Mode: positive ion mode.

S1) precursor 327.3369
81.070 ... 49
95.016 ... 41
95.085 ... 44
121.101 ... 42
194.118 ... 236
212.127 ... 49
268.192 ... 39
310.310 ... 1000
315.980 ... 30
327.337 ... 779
Ion C20H43N2O+, likely [M+H]+ of C20H42N2O; structure open. Class: Fatty Acyls. Estimated probability 0.97. RT 307 s.

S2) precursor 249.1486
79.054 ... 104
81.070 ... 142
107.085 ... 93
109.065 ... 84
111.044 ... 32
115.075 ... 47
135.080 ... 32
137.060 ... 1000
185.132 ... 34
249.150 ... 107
Fragment formulas: 137.060 C8H9O2+, 81.070 C6H9+, 79.054 C6H7+. Composition C15H21O3+; not identified further. Estimated probability 1.00. RT 268 s.

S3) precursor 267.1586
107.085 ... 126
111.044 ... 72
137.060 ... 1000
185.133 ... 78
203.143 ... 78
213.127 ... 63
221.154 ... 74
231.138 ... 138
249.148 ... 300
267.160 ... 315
Main product ions: 249.148 C15H21O3+, 231.138 C15H19O2+, 203.143 C14H19O+, 185.133 C14H17+, 137.060 C8H9O2+, 107.085 C8H11+. Composition C15H23O4+; not identified further. Estimated probability 1.00. RT 269 s.

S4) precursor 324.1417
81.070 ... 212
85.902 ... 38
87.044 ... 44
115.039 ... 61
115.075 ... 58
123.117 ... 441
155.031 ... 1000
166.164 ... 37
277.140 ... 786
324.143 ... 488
Main product ions: 155.031 C5H8NaO4+, 123.117 C9H15+, 81.070 C6H9+. Ion C14H23NNaO6+, likely [M+Na]+ of C14H23NO6; structure open. Estimated probability 0.96. RT 294 s.

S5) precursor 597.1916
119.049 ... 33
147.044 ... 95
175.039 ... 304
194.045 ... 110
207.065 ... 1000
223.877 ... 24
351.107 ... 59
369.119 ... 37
Ion C26H33N2O14+, likely [M+NH4]+ of C26H29NO14; structure open. Estimated probability 0.92. RT 191 s.

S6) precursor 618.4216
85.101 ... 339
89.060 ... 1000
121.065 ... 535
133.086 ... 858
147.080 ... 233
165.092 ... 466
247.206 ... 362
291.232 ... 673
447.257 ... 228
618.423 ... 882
Ion C32H60NO10+, likely [M+NH4]+ of C32H56O10; structure open. Estimated probability 0.97. RT 331 s.
Possible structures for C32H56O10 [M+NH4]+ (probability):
CCCCCCCCCc1ccc(OCCOCCOCCOCCOCCOCCOCCOCCC(=O)O)cc1, p=30%
CCCCCCCCCc1ccc(OCCOCCOCCOCCOCCOCCOCCOCC(=O)OC)cc1, p=3%
not listed, p=67%

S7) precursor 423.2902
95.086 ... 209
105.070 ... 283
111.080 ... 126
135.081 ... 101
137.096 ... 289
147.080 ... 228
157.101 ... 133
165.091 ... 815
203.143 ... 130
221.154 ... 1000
Composition C28H39O3+; not identified further. Estimated probability 0.93. RT 345 s.

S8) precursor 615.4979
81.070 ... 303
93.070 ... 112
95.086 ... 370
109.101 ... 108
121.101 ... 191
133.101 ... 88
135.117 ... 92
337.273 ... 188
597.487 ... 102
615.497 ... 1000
Fragment formulas: 337.273 C21H37O3+, 121.101 C9H13+, 95.086 C7H11+, 81.070 C6H9+. Composition C39H67O5+; not identified further. Class: Glycerolipids. Estimated probability 0.99. RT 382 s.

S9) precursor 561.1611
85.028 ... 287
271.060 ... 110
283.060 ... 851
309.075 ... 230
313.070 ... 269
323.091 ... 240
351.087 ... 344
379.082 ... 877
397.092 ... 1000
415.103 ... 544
Composition C27H29O13+; not identified further. Class: Flavonoids. Estimated probability 1.00. RT 186 s.

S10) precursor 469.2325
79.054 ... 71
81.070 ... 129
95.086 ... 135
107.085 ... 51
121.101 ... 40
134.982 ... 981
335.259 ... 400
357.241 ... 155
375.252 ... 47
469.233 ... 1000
Ion C22H39NaO7P+, likely [M+Na]+ of C22H39O7P; structure open. Estimated probability 0.96. RT 309 s.

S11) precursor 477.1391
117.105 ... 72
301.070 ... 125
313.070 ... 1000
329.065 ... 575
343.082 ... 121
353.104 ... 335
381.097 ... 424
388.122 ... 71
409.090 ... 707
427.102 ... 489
Fragment formulas: 427.102 C22H19O9+, 409.090 C22H17O8+, 329.065 C17H13O7+, 313.070 C17H13O6+. Ion C23H25O11+, likely [M+H]+ of C23H24O11; structure open. Estimated probability 0.97. RT 200 s.

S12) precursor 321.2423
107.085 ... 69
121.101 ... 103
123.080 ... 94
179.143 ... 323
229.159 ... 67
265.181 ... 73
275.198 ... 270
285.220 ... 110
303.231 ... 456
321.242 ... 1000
Composition C20H33O3+; not identified further. Estimated probability 1.00. RT 314 s.

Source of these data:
Species: Zea mays
MS platform: Q-Exactive
Preparation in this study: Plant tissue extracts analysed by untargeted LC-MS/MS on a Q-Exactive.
Sample metadata: material: sprout; time: time point T3; treatment: uninoculated control
Project: Corn Time Laps II
